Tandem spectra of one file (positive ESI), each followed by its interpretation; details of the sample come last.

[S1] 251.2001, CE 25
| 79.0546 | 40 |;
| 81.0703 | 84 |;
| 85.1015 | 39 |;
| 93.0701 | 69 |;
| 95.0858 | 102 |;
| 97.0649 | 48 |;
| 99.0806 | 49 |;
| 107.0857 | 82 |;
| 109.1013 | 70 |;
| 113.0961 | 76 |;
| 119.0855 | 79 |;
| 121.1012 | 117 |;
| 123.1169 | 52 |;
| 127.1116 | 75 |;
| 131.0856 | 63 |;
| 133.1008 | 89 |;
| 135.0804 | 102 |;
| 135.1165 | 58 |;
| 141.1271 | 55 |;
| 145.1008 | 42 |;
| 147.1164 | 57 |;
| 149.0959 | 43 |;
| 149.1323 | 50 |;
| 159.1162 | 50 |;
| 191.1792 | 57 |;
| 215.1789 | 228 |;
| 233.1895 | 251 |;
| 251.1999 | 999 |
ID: Ion formula C16H27O2+; adduct and structure open. Eluted at 5.9 min.
Peak formulas, by exact mass: m/z 79.0546 C6H7+; m/z 81.0703 C6H9+; m/z 85.1015 C6H13+; m/z 93.0701 C7H9+; m/z 95.0858 C7H11+; m/z 97.0649 C6H9O+; m/z 99.0806 C6H11O+; m/z 107.0857 C8H11+; m/z 109.1013 C8H13+; m/z 113.0961 C7H13O+; m/z 119.0855 C9H11+; m/z 121.1012 C9H13+; m/z 123.1169 C9H15+; m/z 127.1116 C8H15O+; m/z 131.0856 C10H11+; m/z 133.1008 C10H13+; m/z 135.0804 C9H11O+; m/z 135.1165 C10H15+; m/z 141.1271 C9H17O+; m/z 147.1164 C11H15+; m/z 149.0959 C10H13O+; m/z 149.1323 C11H17+; m/z 191.1792 C14H23+; m/z 215.1789 C16H23+; m/z 233.1895 C16H25O+; m/z 251.1999 precursor

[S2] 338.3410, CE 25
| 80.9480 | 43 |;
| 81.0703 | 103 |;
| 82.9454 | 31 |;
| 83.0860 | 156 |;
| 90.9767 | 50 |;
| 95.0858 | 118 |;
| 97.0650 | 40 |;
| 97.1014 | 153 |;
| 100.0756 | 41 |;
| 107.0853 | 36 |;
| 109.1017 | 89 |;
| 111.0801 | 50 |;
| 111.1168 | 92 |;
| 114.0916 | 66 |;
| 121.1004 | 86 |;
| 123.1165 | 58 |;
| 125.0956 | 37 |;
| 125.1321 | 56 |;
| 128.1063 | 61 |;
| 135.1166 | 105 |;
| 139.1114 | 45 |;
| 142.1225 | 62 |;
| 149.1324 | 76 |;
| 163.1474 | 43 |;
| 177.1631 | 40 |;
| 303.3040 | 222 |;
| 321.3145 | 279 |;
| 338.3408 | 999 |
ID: Ion C22H44NO+, likely [M+H]+ of C22H43NO; structure open. Class: Fatty Acyls. Eluted at 5.9 min.
Peak formulas, by exact mass: m/z 81.0703 C6H9+; m/z 83.0860 C6H11+; m/z 95.0858 C7H11+; m/z 97.0650 C6H9O+; m/z 97.1014 C7H13+; m/z 100.0756 C5H10NO+; m/z 107.0853 C8H11+; m/z 109.1017 C8H13+; m/z 111.0801 C7H11O+; m/z 111.1168 C8H15+; m/z 114.0916 C6H12NO+; m/z 121.1004 C9H13+; m/z 123.1165 C9H15+; m/z 125.0956 C8H13O+; m/z 125.1321 C9H17+; m/z 128.1063 C7H14NO+; m/z 135.1166 C10H15+; m/z 139.1114 C9H15O+; m/z 142.1225 C8H16NO+; m/z 149.1324 C11H17+; m/z 163.1474 C12H19+; m/z 177.1631 C13H21+; m/z 303.3040 C22H39+; m/z 321.3145 C22H41O+; m/z 338.3408 precursor

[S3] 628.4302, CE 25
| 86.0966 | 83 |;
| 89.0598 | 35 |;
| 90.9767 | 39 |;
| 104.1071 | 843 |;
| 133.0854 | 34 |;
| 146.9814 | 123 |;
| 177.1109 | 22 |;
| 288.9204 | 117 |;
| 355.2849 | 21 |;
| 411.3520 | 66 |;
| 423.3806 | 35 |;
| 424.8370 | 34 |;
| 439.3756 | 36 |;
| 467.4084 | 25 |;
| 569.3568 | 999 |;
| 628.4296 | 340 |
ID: Ion formula C32H64NNaO7P+; adduct and structure open. Class: Glycerophospholipids. Eluted at 5.9 min.
Peak formulas, by exact mass: m/z 86.0966 C5H12N+; m/z 104.1071 C5H14NO+; m/z 146.9814 C2H5NaO4P+; m/z 569.3568 C29H55NaO7P+; m/z 628.4296 precursor

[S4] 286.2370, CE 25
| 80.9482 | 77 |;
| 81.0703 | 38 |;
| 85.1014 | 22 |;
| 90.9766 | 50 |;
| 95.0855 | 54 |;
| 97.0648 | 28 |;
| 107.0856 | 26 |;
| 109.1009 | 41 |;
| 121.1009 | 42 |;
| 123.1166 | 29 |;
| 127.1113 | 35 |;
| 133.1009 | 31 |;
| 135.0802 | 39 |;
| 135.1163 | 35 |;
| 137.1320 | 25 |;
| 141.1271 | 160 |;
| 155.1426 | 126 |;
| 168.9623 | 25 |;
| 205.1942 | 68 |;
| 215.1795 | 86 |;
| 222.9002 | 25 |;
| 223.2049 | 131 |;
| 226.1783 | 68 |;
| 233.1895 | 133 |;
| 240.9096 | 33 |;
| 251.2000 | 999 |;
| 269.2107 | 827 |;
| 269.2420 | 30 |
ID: Ion C16H32NO3+, likely [M+NH4]+ of C16H28O3; structure open. Eluted at 5.9 min.
Peak formulas, by exact mass: m/z 95.0855 C7H11+; m/z 109.1009 C8H13+; m/z 121.1009 C9H13+; m/z 141.1271 C9H17O+; m/z 155.1426 C10H19O+; m/z 205.1942 C15H25+; m/z 215.1795 C16H23+; m/z 223.2049 C15H27O+; m/z 233.1895 C16H25O+; m/z 251.2000 C16H27O2+; m/z 269.2107 C16H29O3+

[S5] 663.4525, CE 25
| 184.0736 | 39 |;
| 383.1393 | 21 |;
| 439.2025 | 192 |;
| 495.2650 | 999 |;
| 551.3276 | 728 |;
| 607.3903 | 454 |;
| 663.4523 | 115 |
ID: Level 2: Tris(2,4-di-tert-butylphenyl)phosphate | C42H63O4P | [M+H]+ | CC(C)(C)c1ccc(OP(=O)(Oc2ccc(C(C)(C)C)cc2C(C)(C)C)Oc2ccc(C(C)(C)C)cc2C(C)(C)C)c(C(C)(C)C)c1. (Organic acids and derivatives > Organic phosphoric acids and derivatives). Eluted at 6.0 min.
Peak formulas, by exact mass: m/z 439.2025 C26H32O4P+; m/z 495.2650 C30H40O4P+; m/z 551.3276 C34H48O4P+; m/z 607.3903 C38H56O4P+; m/z 663.4523 precursor

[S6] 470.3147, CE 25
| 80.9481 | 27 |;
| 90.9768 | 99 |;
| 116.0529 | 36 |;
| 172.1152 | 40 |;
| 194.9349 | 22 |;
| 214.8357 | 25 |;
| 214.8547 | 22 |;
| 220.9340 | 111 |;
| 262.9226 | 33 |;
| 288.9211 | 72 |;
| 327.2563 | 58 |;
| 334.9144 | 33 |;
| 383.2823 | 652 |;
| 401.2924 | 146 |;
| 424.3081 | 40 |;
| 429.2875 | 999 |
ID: No annotation. Eluted at 6.0 min.

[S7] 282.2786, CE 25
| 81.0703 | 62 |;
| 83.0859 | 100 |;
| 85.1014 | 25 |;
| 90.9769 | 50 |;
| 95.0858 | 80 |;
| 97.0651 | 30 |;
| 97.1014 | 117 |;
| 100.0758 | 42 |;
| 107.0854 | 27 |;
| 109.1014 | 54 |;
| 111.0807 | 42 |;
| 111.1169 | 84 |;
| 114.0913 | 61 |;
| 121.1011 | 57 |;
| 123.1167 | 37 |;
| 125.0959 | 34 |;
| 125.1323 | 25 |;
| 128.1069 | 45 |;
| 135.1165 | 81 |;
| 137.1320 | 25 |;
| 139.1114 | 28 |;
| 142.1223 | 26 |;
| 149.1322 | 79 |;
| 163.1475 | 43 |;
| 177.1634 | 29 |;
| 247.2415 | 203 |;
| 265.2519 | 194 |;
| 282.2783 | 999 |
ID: Ion formula C18H36NO+; adduct and structure open. Class: Fatty Acyls. Eluted at 6.0 min.
Peak formulas, by exact mass: m/z 81.0703 C6H9+; m/z 83.0859 C6H11+; m/z 85.1014 C6H13+; m/z 95.0858 C7H11+; m/z 97.0651 C6H9O+; m/z 97.1014 C7H13+; m/z 100.0758 C5H10NO+; m/z 107.0854 C8H11+; m/z 109.1014 C8H13+; m/z 111.0807 C7H11O+; m/z 111.1169 C8H15+; m/z 114.0913 C6H12NO+; m/z 121.1011 C9H13+; m/z 123.1167 C9H15+; m/z 125.0959 C8H13O+; m/z 125.1323 C9H17+; m/z 128.1069 C7H14NO+; m/z 135.1165 C10H15+; m/z 137.1320 C10H17+; m/z 139.1114 C9H15O+; m/z 142.1223 C8H16NO+; m/z 149.1322 C11H17+; m/z 247.2415 C18H31+; m/z 265.2519 C18H33O+; m/z 282.2783 precursor

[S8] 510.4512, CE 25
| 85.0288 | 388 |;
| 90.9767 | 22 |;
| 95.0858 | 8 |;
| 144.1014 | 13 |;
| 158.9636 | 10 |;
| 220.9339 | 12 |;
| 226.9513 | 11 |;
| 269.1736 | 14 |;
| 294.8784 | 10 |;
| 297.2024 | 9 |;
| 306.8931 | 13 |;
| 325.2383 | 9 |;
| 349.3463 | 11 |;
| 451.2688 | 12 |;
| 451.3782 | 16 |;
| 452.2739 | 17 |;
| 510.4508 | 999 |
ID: acylcarnitine; CAR 24:1; C31H59NO4; [M+H]+. Eluted at 6.0 min.
Peak formulas, by exact mass: m/z 85.0288 C4H5O2+; m/z 451.3782 C28H51O4+; m/z 510.4508 precursor

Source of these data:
Sample origin: Homo sapiens
Instrument: ABI Sciex 6600 TripleTOF
Study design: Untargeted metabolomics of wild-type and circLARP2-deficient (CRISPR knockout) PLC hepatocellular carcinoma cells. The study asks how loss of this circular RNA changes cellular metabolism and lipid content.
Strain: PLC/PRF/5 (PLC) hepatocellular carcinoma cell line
Genotype: circLARP2 knockout
Material: Cultured cells
Sample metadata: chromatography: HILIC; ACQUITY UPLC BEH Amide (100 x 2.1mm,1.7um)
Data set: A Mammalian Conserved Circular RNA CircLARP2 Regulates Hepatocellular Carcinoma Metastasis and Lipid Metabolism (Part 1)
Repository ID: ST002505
